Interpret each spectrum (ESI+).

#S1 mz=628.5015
89.061;100% (C4H9O2+) | 133.086;49% (C6H13O3+) | 71.087;27% (C5H11+) | 57.071;26% (C4H9+) | 85.102;17% (C6H13+) | 115.087;10% | 177.112;8% (C8H17O4+) | 87.045;8% (C4H7O2+) | 70.066;7% | 409.164;5% | 611.435;4% | 391.261;3% | 97.102;3% | 193.845;2%
ID: Likely formula C32H66O10 ([M+NH4]+, ion C32H70NO10+). Class: Organooxygen compounds. tR 4758 s.
Structure candidates for C32H66O10 [M+NH4]+, most likely first: CCCCCCCCCCCCCCOCCOCCOCCOCCOCCOCCOCCOCCOCCO 0.50; none of these 0.50

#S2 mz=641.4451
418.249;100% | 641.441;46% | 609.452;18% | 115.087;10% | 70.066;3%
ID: Not annotated. tR 4761 s.

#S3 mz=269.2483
57.071;100% (C4H9+) | 71.086;87% (C5H11+) | 69.071;79% (C5H9+) | 83.086;79% (C6H11+) | 97.102;70% (C7H13+) | 135.117;58% (C10H15+) | 149.133;57% | 81.071;53% (C6H9+) | 95.086;53% (C7H11+) | 85.102;47% (C6H13+) | 233.226;46% | 121.102;46% (C9H13+) | 163.148;40% | 109.102;34% (C8H13+) | 125.096;31% (C8H13O+) | 97.066;29% (C6H9O+) | 107.086;29% (C8H11+) | 111.117;28% (C8H15+) | 153.127;28% (C10H17O+) | 111.081;28% (C7H11O+) | 55.055;27% (C4H7+) | 177.164;27% | 139.112;27% (C9H15O+) | 93.070;24% (C7H9+) | 123.117;21% (C9H15+) | 167.143;19% (C11H19O+) | 251.236;17% | 67.055;15% (C5H7+) | 115.076;12% (C6H11O2+) | 181.159;12% | 137.133;10% (C10H17+) | 129.092;9% (C7H13O2+) | 191.179;9% | 71.050;9% (C4H7O+) | 125.133;7% (C9H17+) | 101.061;7% (C5H9O2+)
ID: Ion formula C17H33O2+; adduct and structure open. Class: Fatty Acyls. tR 4765 s.
Structure candidates for C17H34O3 [M+H-H2O]+, most likely first: methyl 7-hydroxyhexadecanoate, CCCCCCCCCC(O)CCCCCC(=O)OC 0.07; methyl 10-hydroxyhexadecanoate, CCCCCCC(O)CCCCCCCCC(=O)OC 0.07; methyl 8-hydroxyhexadecanoate, CCCCCCCCC(O)CCCCCCC(=O)OC 0.06; methyl 6-hydroxyhexadecanoate, CCCCCCCCCCC(O)CCCCC(=O)OC 0.05; methyl 9-hydroxyhexadecanoate, CCCCCCCC(O)CCCCCCCC(=O)OC 0.03; none of these 0.72

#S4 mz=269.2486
57.071;100% (C4H9+) | 83.086;85% (C6H11+) | 71.086;80% (C5H11+) | 97.102;75% (C7H13+) | 69.071;71% (C5H9+) | 149.133;54% | 135.117;52% (C10H15+) | 95.086;50% (C7H11+) | 81.071;50% (C6H9+) | 85.102;50% (C6H13+) | 121.102;45% (C9H13+) | 233.227;39% | 139.112;34% (C9H15O+) | 163.148;34% | 125.096;33% (C8H13O+) | 97.065;33% (C6H9O+) | 107.086;32% (C8H11+) | 177.164;30% | 109.102;28% (C8H13+) | 153.128;28% (C10H17O+) | 55.055;27% (C4H7+) | 111.081;26% (C7H11O+) | 111.117;24% (C8H15+) | 93.071;24% (C7H9+) | 123.117;18% (C9H15+) | 167.143;17% | 251.237;17% | 115.076;13% (C6H11O2+) | 129.092;12% (C7H13O2+) | 181.159;12% (C12H21O+ (C5H12O lost)) | 67.055;11% (C5H7+) | 191.180;10% (C14H23+ (C3H10O2 lost)) | 137.133;9% (C10H17+) | 71.050;9% (C4H7O+) | 85.066;9% (C5H9O+) | 99.081;8% (C6H11O+)
ID: Ion formula C17H33O2+; adduct and structure open. tR 4766 s.

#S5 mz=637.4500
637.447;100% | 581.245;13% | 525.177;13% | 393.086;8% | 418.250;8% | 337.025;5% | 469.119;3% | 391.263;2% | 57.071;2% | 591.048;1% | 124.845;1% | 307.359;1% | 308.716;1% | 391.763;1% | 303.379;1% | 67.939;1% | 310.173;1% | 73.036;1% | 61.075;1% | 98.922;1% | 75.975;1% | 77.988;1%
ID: Unassigned. tR 4769 s.

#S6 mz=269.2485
57.071;100% (C4H9+) | 71.087;86% (C5H11+) | 69.071;74% (C5H9+) | 83.086;65% (C6H11+) | 97.102;60% (C7H13+) | 135.117;57% (C10H15+) | 95.086;57% (C7H11+) | 149.133;52% | 85.102;47% (C6H13+) | 81.071;39% (C6H9+) | 233.227;36% | 121.102;36% (C9H13+) | 125.096;35% (C8H13O+) | 109.102;32% (C8H13+) | 97.066;31% (C6H9O+) | 139.112;30% (C9H15O+) | 163.149;30% | 107.086;28% (C8H11+) | 55.055;26% (C4H7+) | 111.081;25% (C7H11O+) | 111.117;23% (C8H15+) | 153.128;22% (C10H17O+) | 177.165;21% | 123.118;19% (C9H15+) | 93.071;18% (C7H9+) | 167.144;18% (C11H19O+) | 67.055;17% (C5H7+) | 115.076;14% (C6H11O2+) | 129.091;14% (C7H13O2+) | 195.175;13% (C13H23O+ (C4H10O lost)) | 181.159;11% (C12H21O+ (C5H12O lost)) | 251.237;10% | 71.050;6% (C4H7O+) | 85.066;5% (C5H9O+) | 137.133;5% (C10H17+) | 143.108;4% (C8H15O2+)
ID: Ion formula C17H33O2+; adduct and structure open. Class: Fatty Acyls. tR 4777 s.
Structure candidates for C17H34O3 [M+H-H2O]+, most likely first: methyl 7-hydroxyhexadecanoate, CCCCCCCCCC(O)CCCCCC(=O)OC 0.07; methyl 10-hydroxyhexadecanoate, CCCCCCC(O)CCCCCCCCC(=O)OC 0.07; methyl 8-hydroxyhexadecanoate, CCCCCCCCC(O)CCCCCCC(=O)OC 0.06; methyl 6-hydroxyhexadecanoate, CCCCCCCCCCC(O)CCCCC(=O)OC 0.05; methyl 9-hydroxyhexadecanoate, CCCCCCCC(O)CCCCCCCC(=O)OC 0.03; none of these 0.72

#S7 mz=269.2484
57.071;100% (C4H9+) | 71.086;74% (C5H11+) | 69.071;74% (C5H9+) | 97.102;67% (C7H13+) | 83.086;65% (C6H11+) | 135.117;50% (C10H15+) | 85.102;48% (C6H13+) | 81.071;45% (C6H9+) | 149.133;43% | 95.086;41% (C7H11+) | 163.148;40% | 121.101;39% (C9H13+) | 233.226;33% | 139.112;30% (C9H15O+) | 109.102;30% (C8H13+) | 97.065;30% (C6H9O+) | 153.128;29% (C10H17O+) | 177.164;29% | 125.096;26% (C8H13O+) | 111.081;25% (C7H11O+) | 111.117;22% (C8H15+) | 107.086;21% (C8H11+) | 55.055;20% (C4H7+) | 251.237;20% | 123.117;19% (C9H15+) | 67.055;18% (C5H7+) | 93.071;17% (C7H9+) | 167.143;16% (C11H19O+) | 181.160;13% (C12H21O+ (C5H12O lost)) | 101.060;13% (C5H9O2+) | 195.175;8% (C13H23O+ (C4H10O lost)) | 129.091;7% (C7H13O2+) | 137.133;7% (C10H17+) | 191.180;6% (C14H23+ (C3H10O2 lost)) | 79.055;6% (C6H7+) | 115.076;5% (C6H11O2+)
ID: Ion formula C17H33O2+; adduct and structure open. tR 4778 s.
Structure candidates for C17H34O3 [M+H-H2O]+, most likely first: methyl 7-hydroxyhexadecanoate, CCCCCCCCCC(O)CCCCCC(=O)OC 0.07; methyl 10-hydroxyhexadecanoate, CCCCCCC(O)CCCCCCCCC(=O)OC 0.07; methyl 8-hydroxyhexadecanoate, CCCCCCCCC(O)CCCCCCC(=O)OC 0.06; methyl 6-hydroxyhexadecanoate, CCCCCCCCCCC(O)CCCCC(=O)OC 0.05; methyl 9-hydroxyhexadecanoate, CCCCCCCC(O)CCCCCCCC(=O)OC 0.03; none of these 0.72

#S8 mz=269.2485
57.071;100% (C4H9+) | 83.086;88% (C6H11+) | 71.086;82% (C5H11+) | 69.071;76% (C5H9+) | 97.102;71% (C7H13+) | 135.117;63% (C10H15+) | 149.133;59% | 95.086;56% (C7H11+) | 121.102;55% (C9H13+) | 81.071;55% (C6H9+) | 233.226;54% | 85.102;49% (C6H13+) | 163.148;43% | 97.065;38% (C6H9O+) | 107.086;36% (C8H11+) | 125.097;32% (C8H13O+) | 109.102;32% (C8H13+) | 139.112;32% (C9H15O+) | 55.055;31% (C4H7+) | 111.117;28% (C8H15+) | 177.164;26% | 111.081;24% (C7H11O+) | 93.071;24% (C7H9+) | 251.237;22% | 153.127;22% (C10H17O+) | 123.117;21% (C9H15+) | 67.055;18% (C5H7+) | 167.143;15% (C11H19O+) | 115.076;14% (C6H11O2+) | 181.159;11% (C12H21O+ (C5H12O lost)) | 137.133;11% (C10H17+) | 129.091;11% (C7H13O2+) | 195.175;9% (C13H23O+ (C4H10O lost)) | 71.050;9% (C4H7O+) | 191.180;9% (C14H23+ (C3H10O2 lost)) | 79.055;8% (C6H7+)
ID: Ion formula C17H33O2+; adduct and structure open. Class: Fatty Acyls. tR 4786 s.
Structure candidates for C17H34O3 [M+H-H2O]+, most likely first: methyl 7-hydroxyhexadecanoate, CCCCCCCCCC(O)CCCCCC(=O)OC 0.07; methyl 10-hydroxyhexadecanoate, CCCCCCC(O)CCCCCCCCC(=O)OC 0.07; methyl 8-hydroxyhexadecanoate, CCCCCCCCC(O)CCCCCCC(=O)OC 0.06; methyl 6-hydroxyhexadecanoate, CCCCCCCCCCC(O)CCCCC(=O)OC 0.05; methyl 9-hydroxyhexadecanoate, CCCCCCCC(O)CCCCCCCC(=O)OC 0.03; none of these 0.72

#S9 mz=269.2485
57.071;100% (C4H9+) | 83.086;88% (C6H11+) | 71.086;85% (C5H11+) | 97.102;84% (C7H13+) | 69.071;80% (C5H9+) | 135.117;64% (C10H15+) | 81.071;57% (C6H9+) | 149.133;57% | 95.086;56% (C7H11+) | 233.227;54% | 85.102;49% (C6H13+) | 121.102;48% (C9H13+) | 163.148;43% | 109.102;36% (C8H13+) | 97.066;36% (C6H9O+) | 139.112;32% (C9H15O+) | 107.086;31% (C8H11+) | 125.096;30% (C8H13O+) | 55.055;28% (C4H7+) | 93.071;28% (C7H9+) | 111.117;28% (C8H15+) | 177.164;27% | 111.081;27% (C7H11O+) | 153.128;25% (C10H17O+) | 123.117;22% (C9H15+) | 67.055;19% (C5H7+) | 167.143;18% (C11H19O+) | 251.237;16% | 181.159;15% (C12H21O+ (C5H12O lost)) | 137.132;10% (C10H17+) | 191.180;10% (C14H23+ (C3H10O2 lost)) | 129.091;10% (C7H13O2+) | 115.076;10% (C6H11O2+) | 85.066;9% (C5H9O+) | 79.055;8% (C6H7+) | 195.175;8% (C13H23O+ (C4H10O lost))
ID: Ion formula C17H33O2+; adduct and structure open. tR 4787 s.

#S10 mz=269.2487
57.071;100% (C4H9+) | 71.086;88% (C5H11+) | 83.086;88% (C6H11+) | 97.102;81% (C7H13+) | 69.071;78% (C5H9+) | 135.117;65% (C10H15+) | 233.226;60% | 149.133;59% | 81.071;56% (C6H9+) | 95.086;53% (C7H11+) | 85.102;49% (C6H13+) | 121.102;48% (C9H13+) | 163.148;40% | 107.086;39% (C8H11+) | 109.102;36% (C8H13+) | 97.065;34% (C6H9O+) | 139.112;31% (C9H15O+) | 125.097;31% (C8H13O+) | 177.164;31% | 55.055;30% (C4H7+) | 111.117;30% (C8H15+) | 111.081;27% (C7H11O+) | 153.128;27% (C10H17O+) | 67.055;21% (C5H7+) | 93.070;21% (C7H9+) | 123.117;21% (C9H15+) | 251.237;19% | 167.143;16% (C11H19O+) | 181.159;14% (C12H21O+ (C5H12O lost)) | 115.076;13% (C6H11O2+) | 191.179;11% | 71.050;10% (C4H7O+) | 137.132;10% (C10H17+) | 151.148;9% (C11H19+) | 79.055;8% (C6H7+) | 195.175;8% (C13H23O+ (C4H10O lost))
ID: Ion formula C17H33O2+; adduct and structure open. tR 4789 s.

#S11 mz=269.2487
57.071;100% (C4H9+) | 83.086;97% (C6H11+) | 97.102;78% (C7H13+) | 69.071;74% (C5H9+) | 71.086;73% (C5H11+) | 149.133;60% | 135.117;60% (C10H15+) | 121.102;54% (C9H13+) | 233.227;53% | 81.071;53% (C6H9+) | 95.086;53% (C7H11+) | 85.102;43% (C6H13+) | 139.112;40% (C9H15O+) | 163.148;35% | 109.102;34% (C8H13+) | 111.117;34% (C8H15+) | 97.065;30% (C6H9O+) | 107.086;29% (C8H11+) | 111.081;28% (C7H11O+) | 55.055;28% (C4H7+) | 177.164;28% | 93.071;27% (C7H9+) | 125.096;26% (C8H13O+) | 153.128;25% (C10H17O+) | 123.117;21% (C9H15+) | 251.237;20% | 67.055;17% (C5H7+) | 167.143;17% (C11H19O+) | 181.160;14% (C12H21O+ (C5H12O lost)) | 137.133;11% (C10H17+) | 115.076;11% (C6H11O2+) | 129.092;10% (C7H13O2+) | 195.176;9% (C13H23O+ (C4H10O lost)) | 83.050;9% (C5H7O+) | 125.133;6% (C9H17+) | 191.181;5% (C14H23+ (C3H10O2 lost))
ID: Ion formula C17H33O2+; adduct and structure open. tR 4790 s.
Structure candidates for C17H34O3 [M+H-H2O]+, most likely first: methyl 7-hydroxyhexadecanoate, CCCCCCCCCC(O)CCCCCC(=O)OC 0.07; methyl 10-hydroxyhexadecanoate, CCCCCCC(O)CCCCCCCCC(=O)OC 0.07; methyl 8-hydroxyhexadecanoate, CCCCCCCCC(O)CCCCCCC(=O)OC 0.06; methyl 6-hydroxyhexadecanoate, CCCCCCCCCCC(O)CCCCC(=O)OC 0.05; methyl 9-hydroxyhexadecanoate, CCCCCCCC(O)CCCCCCCC(=O)OC 0.03; none of these 0.72

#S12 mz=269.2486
57.071;100% (C4H9+) | 69.071;80% (C5H9+) | 71.087;78% (C5H11+) | 83.086;70% (C6H11+) | 97.102;66% (C7H13+) | 81.071;65% (C6H9+) | 135.117;51% (C10H15+) | 233.226;49% | 149.132;46% | 95.086;43% (C7H11+) | 85.102;41% (C6H13+) | 163.148;39% | 121.102;37% (C9H13+) | 125.097;34% (C8H13O+) | 109.102;32% (C8H13+) | 139.113;32% (C9H15O+) | 111.081;31% (C7H11O+) | 107.086;29% (C8H11+) | 97.066;27% (C6H9O+) | 55.056;25% | 93.071;25% (C7H9+) | 177.165;23% | 111.118;22% (C8H15+) | 167.143;21% (C11H19O+) | 123.118;11% (C9H15+) | 153.128;10% (C10H17O+) | 251.238;10% (C17H31O+ (H2O lost)) | 67.055;10% (C5H7+) | 191.180;8% (C14H23+ (C3H10O2 lost)) | 137.133;7% (C10H17+) | 115.076;6% (C6H11O2+) | 85.066;6% (C5H9O+) | 113.097;6% (C7H13O+) | 243.730;5%
ID: Ion formula C17H33O2+; adduct and structure open. Class: Fatty Acyls. tR 4792 s.
Structure candidates for C17H34O3 [M+H-H2O]+, most likely first: methyl 7-hydroxyhexadecanoate, CCCCCCCCCC(O)CCCCCC(=O)OC 0.07; methyl 10-hydroxyhexadecanoate, CCCCCCC(O)CCCCCCCCC(=O)OC 0.07; methyl 8-hydroxyhexadecanoate, CCCCCCCCC(O)CCCCCCC(=O)OC 0.06; methyl 6-hydroxyhexadecanoate, CCCCCCCCCCC(O)CCCCC(=O)OC 0.05; methyl 9-hydroxyhexadecanoate, CCCCCCCC(O)CCCCCCCC(=O)OC 0.03; none of these 0.72

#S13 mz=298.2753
298.274;100% (C18H36NO2+ (precursor)) | 57.071;36% (C4H9+) | 71.087;27% (C5H11+) | 257.248;24% | 85.102;19% (C6H13+) | 95.086;17% (C7H11+) | 83.086;13% (C6H11+) | 109.102;12% (C8H13+) | 69.071;12% (C5H9+) | 97.102;11% (C7H13+) | 81.071;11% (C6H9+) | 123.117;8% (C9H15+) | 89.060;7% | 280.264;7% (C18H34NO+ (H2O lost)) | 103.076;4% (C5H11O2+) | 179.131;4% | 111.117;3% (C8H15+) | 55.055;3% (C4H7+) | 275.256;3% | 135.117;3% (C10H15+) | 67.055;3% (C5H7+) | 157.062;2% | 161.057;2% | 119.124;2% | 99.080;2% (C6H11O+) | 109.095;2% | 61.958;2% | 65.054;2%
ID: Ion formula C18H36NO2+; adduct and structure open. tR 4797 s.

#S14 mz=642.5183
89.060;100% (C4H9O2+) | 133.086;46% (C6H13O3+) | 71.086;30% (C5H11+) | 57.071;23% (C4H9+) | 85.102;23% (C6H13+) | 177.113;9% (C8H17O4+) | 73.066;8% (C4H9O+) | 97.102;3% | 391.263;3% | 117.092;3% | 83.087;3% | 87.045;2% | 99.118;2%
ID: Likely formula C33H68O10 ([M+NH4]+, ion C33H72NO10+). tR 4801 s.
Structure candidates for C33H68O10 [M+NH4]+, most likely first: CCCCCCCCCCCCCCCOCCOCCOCCOCCOCCOCCOCCOCCOCCO 0.30; none of these 0.70

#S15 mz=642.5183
89.061;100% (C4H9O2+) | 133.086;47% (C6H13O3+) | 57.071;25% (C4H9+) | 71.086;24% (C5H11+) | 85.102;19% (C6H13+) | 177.112;10% (C8H17O4+) | 73.066;8% (C4H9O+) | 97.102;6% (C7H13+) | 87.045;6% (C4H7O2+) | 117.092;5% (C6H13O2+) | 83.086;5% (C6H11+) | 111.117;4%
ID: Likely formula C33H68O10 ([M+NH4]+, ion C33H72NO10+). Class: Organooxygen compounds. tR 4802 s.
Structure candidates for C33H68O10 [M+NH4]+, most likely first: CCCCCCCCCCCCCCCOCCOCCOCCOCCOCCOCCOCCOCCOCCO 0.30; none of these 0.70

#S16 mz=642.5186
89.060;100% (C4H9O2+) | 133.086;49% (C6H13O3+) | 71.086;28% (C5H11+) | 57.071;25% (C4H9+) | 85.102;22% (C6H13+) | 177.112;11% (C8H17O4+) | 73.066;8% (C4H9O+) | 87.045;6% (C4H7O2+) | 83.086;5% (C6H11+) | 97.102;5% (C7H13+) | 117.092;5% (C6H13O2+) | 99.118;2%
ID: Likely formula C33H68O10 ([M+NH4]+, ion C33H72NO10+). Class: Organooxygen compounds. tR 4805 s.
Structure candidates for C33H68O10 [M+NH4]+, most likely first: CCCCCCCCCCCCCCCOCCOCCOCCOCCOCCOCCOCCOCCOCCO 0.30; none of these 0.70

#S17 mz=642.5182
89.060;100% (C4H9O2+) | 133.086;48% (C6H13O3+) | 71.086;24% (C5H11+) | 85.102;24% (C6H13+) | 57.071;23% (C4H9+) | 177.112;10% (C8H17O4+) | 87.045;8% (C4H7O2+) | 73.066;7% (C4H9O+) | 97.102;6% (C7H13+) | 117.091;3% | 392.268;3% | 83.086;3% | 393.271;3% | 107.071;2% | 69.071;2% | 127.148;2%
ID: Likely formula C33H68O10 ([M+NH4]+, ion C33H72NO10+). tR 4806 s.
Structure candidates for C33H68O10 [M+NH4]+, most likely first: CCCCCCCCCCCCCCCOCCOCCOCCOCCOCCOCCOCCOCCOCCO 0.30; none of these 0.70

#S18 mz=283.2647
57.071;100% (C4H9+) | 71.086;98% (C5H11+) | 83.086;97% (C6H11+) | 85.102;77% (C6H13+) | 97.102;69% (C7H13+) | 69.071;57% (C5H9+) | 135.117;56% (C10H15+) | 109.102;54% (C8H13+) | 95.086;52% (C7H11+) | 121.102;47% (C9H13+) | 81.071;46% (C6H9+) | 97.066;44% (C6H9O+) | 139.112;41% (C9H15O+) | 163.148;38% | 107.086;38% (C8H11+) | 149.133;37% (C11H17+) | 247.243;37% (C18H31+ (2 H2O lost)) | 55.055;35% (C4H7+) | 153.128;33% (C10H17O+) | 125.096;27% (C8H13O+) | 177.165;21% | 111.117;14% (C8H15+) | 111.081;14% (C7H11O+) | 167.144;14% (C11H19O+) | 191.180;13% | 93.071;11% (C7H9+) | 115.076;11% (C6H11O2+) | 67.055;10% (C5H7+) | 101.060;9% (C5H9O2+) | 123.117;9% (C9H15+) | 85.077;9% | 125.133;8% (C9H17+) | 195.176;8% (C13H23O+ (C5H12O lost)) | 181.159;7% (C12H21O+) | 205.194;6% | 70.982;6%
ID: Ion formula C18H35O2+; adduct and structure open. tR 4825 s.
Structure candidates for C18H36O3 [M+H-H2O]+, most likely first: 2-Hydroxyethyl palmitate, CCCCCCCCCCCCCCCC(=O)OCCO 0.27; none of these 0.73

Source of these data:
Species: Streptomyces coelicolor
Acquired on: Diones UltiMate 3000
Preparation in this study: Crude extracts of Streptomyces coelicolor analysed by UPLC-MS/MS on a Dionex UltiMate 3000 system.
Project: Streptomyces data August 2019
